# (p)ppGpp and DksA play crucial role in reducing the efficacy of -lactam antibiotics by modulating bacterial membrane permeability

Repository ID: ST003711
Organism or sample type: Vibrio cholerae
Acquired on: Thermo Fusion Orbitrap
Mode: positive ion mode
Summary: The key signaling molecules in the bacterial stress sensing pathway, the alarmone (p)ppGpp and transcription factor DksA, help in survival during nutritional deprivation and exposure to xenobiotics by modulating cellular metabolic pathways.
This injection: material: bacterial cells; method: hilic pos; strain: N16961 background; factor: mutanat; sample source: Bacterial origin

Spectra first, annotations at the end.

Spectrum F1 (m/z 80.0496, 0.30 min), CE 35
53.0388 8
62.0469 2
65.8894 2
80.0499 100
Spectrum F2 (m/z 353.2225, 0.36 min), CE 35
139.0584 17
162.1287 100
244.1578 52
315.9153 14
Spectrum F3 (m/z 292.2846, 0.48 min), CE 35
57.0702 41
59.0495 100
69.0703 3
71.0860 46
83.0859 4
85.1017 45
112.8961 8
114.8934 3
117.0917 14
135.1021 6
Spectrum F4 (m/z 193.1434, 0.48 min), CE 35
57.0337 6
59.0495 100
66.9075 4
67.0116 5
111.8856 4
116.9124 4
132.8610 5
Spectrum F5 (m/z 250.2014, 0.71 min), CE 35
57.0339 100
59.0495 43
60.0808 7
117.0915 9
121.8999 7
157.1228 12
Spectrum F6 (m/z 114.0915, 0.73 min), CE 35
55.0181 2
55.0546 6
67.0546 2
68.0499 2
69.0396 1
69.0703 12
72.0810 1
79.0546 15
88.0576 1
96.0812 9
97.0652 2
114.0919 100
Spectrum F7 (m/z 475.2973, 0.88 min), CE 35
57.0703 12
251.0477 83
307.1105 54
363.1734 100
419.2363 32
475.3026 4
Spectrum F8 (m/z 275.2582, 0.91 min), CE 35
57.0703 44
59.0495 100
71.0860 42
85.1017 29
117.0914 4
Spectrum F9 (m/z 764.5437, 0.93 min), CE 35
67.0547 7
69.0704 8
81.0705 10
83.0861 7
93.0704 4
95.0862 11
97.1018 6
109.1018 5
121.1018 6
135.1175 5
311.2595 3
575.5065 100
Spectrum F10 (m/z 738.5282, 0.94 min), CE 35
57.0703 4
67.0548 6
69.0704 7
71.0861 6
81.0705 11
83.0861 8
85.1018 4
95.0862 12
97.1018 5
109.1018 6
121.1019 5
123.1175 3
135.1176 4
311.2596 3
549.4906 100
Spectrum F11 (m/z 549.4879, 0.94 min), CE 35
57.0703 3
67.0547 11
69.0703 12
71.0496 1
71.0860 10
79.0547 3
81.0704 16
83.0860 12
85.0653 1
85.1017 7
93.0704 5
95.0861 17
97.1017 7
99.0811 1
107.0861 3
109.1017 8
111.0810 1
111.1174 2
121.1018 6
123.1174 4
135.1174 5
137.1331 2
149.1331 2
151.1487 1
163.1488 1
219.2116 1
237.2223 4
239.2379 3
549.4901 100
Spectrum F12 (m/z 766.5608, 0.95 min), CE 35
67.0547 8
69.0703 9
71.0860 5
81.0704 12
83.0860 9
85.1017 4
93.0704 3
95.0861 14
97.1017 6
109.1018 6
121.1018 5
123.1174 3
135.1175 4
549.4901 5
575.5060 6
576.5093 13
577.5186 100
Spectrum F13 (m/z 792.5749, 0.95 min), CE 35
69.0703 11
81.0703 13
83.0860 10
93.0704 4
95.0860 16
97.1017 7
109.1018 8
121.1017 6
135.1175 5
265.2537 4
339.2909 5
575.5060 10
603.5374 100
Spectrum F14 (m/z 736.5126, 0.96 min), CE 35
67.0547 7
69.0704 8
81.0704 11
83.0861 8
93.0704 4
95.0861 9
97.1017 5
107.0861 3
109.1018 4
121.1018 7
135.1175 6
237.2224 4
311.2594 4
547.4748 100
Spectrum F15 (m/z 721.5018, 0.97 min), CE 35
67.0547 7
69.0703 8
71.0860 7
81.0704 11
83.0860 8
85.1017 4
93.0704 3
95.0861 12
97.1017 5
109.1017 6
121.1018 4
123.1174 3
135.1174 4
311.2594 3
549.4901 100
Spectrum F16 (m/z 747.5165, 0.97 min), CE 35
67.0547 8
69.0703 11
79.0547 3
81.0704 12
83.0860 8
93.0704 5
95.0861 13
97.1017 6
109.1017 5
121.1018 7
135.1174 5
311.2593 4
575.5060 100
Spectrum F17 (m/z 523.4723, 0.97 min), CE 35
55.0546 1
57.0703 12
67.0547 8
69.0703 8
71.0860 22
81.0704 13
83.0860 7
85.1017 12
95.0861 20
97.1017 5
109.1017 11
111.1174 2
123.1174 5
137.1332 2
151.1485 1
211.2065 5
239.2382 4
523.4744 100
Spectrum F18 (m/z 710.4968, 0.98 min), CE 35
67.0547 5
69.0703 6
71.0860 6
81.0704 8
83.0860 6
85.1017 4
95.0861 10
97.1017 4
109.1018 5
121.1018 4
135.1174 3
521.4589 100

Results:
F1 (80.0496): Ion formula C5H6N+; adduct and structure open. Estimated probability 1.00.
Peak formulas, by exact mass: 80.0499 C5H6N+ (precursor) | 53.0388 C4H5+ (loss of HCN)
F2 (353.2225): Ion formula C22H29N2O2+; adduct and structure open.
Peak formulas, by exact mass: 244.1578 C15H20N2O+• | 162.1287 C11H16N+
F3 (292.2846): Likely formula C16H34O3 ([M+NH4]+, ion C16H38NO3+).
Peak formulas, by exact mass: 135.1021 C6H15O3+ | 117.0917 C6H13O2+ | 85.1017 C6H13+ | 83.0859 C6H11+ | 71.0860 C5H11+ | 59.0495 C3H7O+ | 57.0702 C4H9+
F4 (193.1434): Ion formula C9H21O4+; adduct and structure open.
Ranked candidates for C9H20O4 [M+H]+: 0.26 2-[2-(2-hydroxypropoxy)propoxy]propan-1-ol, CC(O)COC(C)COC(C)CO | 0.04 CC(CO)OCCCOCCCO (in silico) | 0.03 CCOCCC(OCC)OCCO (in silico) | 0.67 other
Peak formulas, by exact mass: 59.0495 C3H7O+ | 57.0337 C3H5O+
F5 (250.2014): Tentative composition C12H28NO4+.
Peak formulas, by exact mass: 157.1228 C9H17O2+ (loss of C3H11NO2) | 117.0915 C6H13O2+ | 59.0495 C3H7O+ | 57.0339 C3H5O+
F6 (114.0915): Ion formula C6H12NO+; adduct and structure open.
Peak formulas, by exact mass: 114.0919 C6H12NO+ (precursor) | 97.0652 C6H9O+ (loss of NH3) | 96.0812 C6H10N+ (loss of H2O) | 79.0546 C6H7+ (loss of H2O + NH3) | 72.0810 C4H10N+ (loss of C2H2O) | 69.0703 C5H9+ (loss of CH3NO) | 68.0499 C4H6N+ (loss of C2H6O) | 67.0546 C5H7+ (loss of CH5NO) | 55.0546 C4H7+ (loss of C2H5NO) | 55.0181 C3H3O+ (loss of C3H9N)
F7 (475.2973): Ion formula C28H44O4P+; adduct and structure open.
Peak formulas, by exact mass: 475.3026 C28H44O4P+ (precursor) | 419.2363 C24H36O4P+ (loss of C4H8) | 363.1734 C20H28O4P+ | 307.1105 C16H20O4P+ | 251.0477 C12H12O4P+ | 57.0703 C4H9+
F8 (275.2582): Likely formula C16H34O3 ([M+H]+, ion C16H35O3+).
Ranked candidates for C16H34O3 [M+H]+: 0.11 1-(1-decoxypropan-2-yloxy)propan-2-ol, CCCCCCCCCCOCC(C)OCC(C)O | 0.08 CC(C)CCCC(C)CCOCC(C)OCC(C)O (in silico) | 0.81 other
Peak formulas, by exact mass: 85.1017 C6H13+ | 71.0860 C5H11+ | 59.0495 C3H7O+ | 57.0703 C4H9+
F9 (764.5437): Level 3: PG 34:2 | C40H75O10P | [M+NH4]+.
Peak formulas, by exact mass: 575.5065 C37H67O4+ | 135.1175 C10H15+ | 121.1018 C9H13+ | 109.1018 C8H13+ | 97.1018 C7H13+ | 95.0862 C7H11+ | 83.0861 C6H11+ | 81.0705 C6H9+ | 69.0704 C5H9+ | 67.0547 C5H7+
F10 (738.5282): [M+NH4]+ of PG 32:1, C38H73O10P (rule-based lipid annotation).
Peak formulas, by exact mass: 549.4906 C35H65O4+ | 121.1019 C9H13+ | 109.1018 C8H13+ | 97.1018 C7H13+ | 95.0862 C7H11+ | 85.1018 C6H13+ | 83.0861 C6H11+ | 81.0705 C6H9+ | 71.0861 C5H11+ | 69.0704 C5H9+ | 67.0548 C5H7+ | 57.0703 C4H9+
F11 (549.4879): Ion formula C35H65O4+; adduct and structure open. Likely class: Glycerolipids.
Peak formulas, by exact mass: 549.4901 C35H65O4+ (precursor) | 239.2379 C16H31O+ | 237.2223 C16H29O+ | 219.2116 C16H27+ | 151.1487 C11H19+ | 149.1331 C11H17+ | 137.1331 C10H17+ | 135.1174 C10H15+ | 123.1174 C9H15+ | 121.1018 C9H13+ | 111.1174 C8H15+ | 109.1017 C8H13+ | 107.0861 C8H11+ | 97.1017 C7H13+ | 95.0861 C7H11+ | 93.0704 C7H9+ | 85.1017 C6H13+ | 83.0860 C6H11+ | 81.0704 C6H9+ | 79.0547 C6H7+ | 71.0860 C5H11+ | 69.0703 C5H9+ | 67.0547 C5H7+ | 57.0703 C4H9+
F12 (766.5608): Fragments are those of a phosphatidylglycerol (or its isomer BMP). Mass fits PG 34:1, C40H77O10P, as [M+NH4]+.
Peak formulas, by exact mass: 575.5060 C37H67O4+ | 549.4901 C35H65O4+ | 135.1175 C10H15+ | 121.1018 C9H13+ | 109.1018 C8H13+ | 97.1017 C7H13+ | 95.0861 C7H11+ | 83.0860 C6H11+ | 81.0704 C6H9+ | 71.0860 C5H11+ | 69.0703 C5H9+ | 67.0547 C5H7+
F13 (792.5749): PG 36:2, C42H79O10P, [M+NH4]+; phosphatidylglycerol (or its isomer BMP) by its class-specific fragments.
Peak formulas, by exact mass: 603.5374 C39H71O4+ | 575.5060 C37H67O4+ | 339.2909 C21H39O3+ | 265.2537 C18H33O+ | 135.1175 C10H15+ | 121.1017 C9H13+ | 109.1018 C8H13+ | 97.1017 C7H13+ | 95.0860 C7H11+ | 93.0704 C7H9+ | 83.0860 C6H11+ | 81.0703 C6H9+ | 69.0703 C5H9+
F14 (736.5126): Fragments are those of a phosphatidylglycerol (or its isomer BMP). Mass fits PG 32:2, C38H71O10P, as [M+NH4]+.
Peak formulas, by exact mass: 547.4748 C35H63O4+ | 311.2594 C19H35O3+ | 237.2224 C16H29O+ | 135.1175 C10H15+ | 121.1018 C9H13+ | 97.1017 C7H13+ | 95.0861 C7H11+ | 83.0861 C6H11+ | 81.0704 C6H9+ | 69.0704 C5H9+ | 67.0547 C5H7+
F15 (721.5018): Likely formula C38H73O10P ([M+H]+, ion C38H74O10P+). Likely class: Glycerophospholipids. Estimated probability 0.97.
Peak formulas, by exact mass: 549.4901 C35H65O4+ | 121.1018 C9H13+ | 109.1017 C8H13+ | 97.1017 C7H13+ | 95.0861 C7H11+ | 85.1017 C6H13+ | 83.0860 C6H11+ | 81.0704 C6H9+ | 71.0860 C5H11+ | 69.0703 C5H9+ | 67.0547 C5H7+
F16 (747.5165): Tentative composition C40H76O10P+.
Peak formulas, by exact mass: 575.5060 C37H67O4+ | 135.1174 C10H15+ | 121.1018 C9H13+ | 109.1017 C8H13+ | 97.1017 C7H13+ | 95.0861 C7H11+ | 93.0704 C7H9+ | 83.0860 C6H11+ | 81.0704 C6H9+ | 69.0703 C5H9+ | 67.0547 C5H7+
F17 (523.4723): Ion formula C33H63O4+; adduct and structure open. Estimated probability 1.00.
Peak formulas, by exact mass: 523.4744 C33H63O4+ (precursor) | 239.2382 C16H31O+ | 211.2065 C14H27O+ | 137.1332 C10H17+ | 123.1174 C9H15+ | 111.1174 C8H15+ | 109.1017 C8H13+ | 97.1017 C7H13+ | 95.0861 C7H11+ | 85.1017 C6H13+ | 83.0860 C6H11+ | 81.0704 C6H9+ | 71.0860 C5H11+ | 69.0703 C5H9+ | 67.0547 C5H7+ | 57.0703 C4H9+ | 55.0546 C4H7+
F18 (710.4968): PG 30:1, C36H69O10P, [M+NH4]+; phosphatidylglycerol (or its isomer BMP) by its class-specific fragments.
Peak formulas, by exact mass: 521.4589 C33H61O4+ | 121.1018 C9H13+ | 109.1018 C8H13+ | 95.0861 C7H11+ | 83.0860 C6H11+ | 81.0704 C6H9+ | 71.0860 C5H11+ | 69.0703 C5H9+ | 67.0547 C5H7+
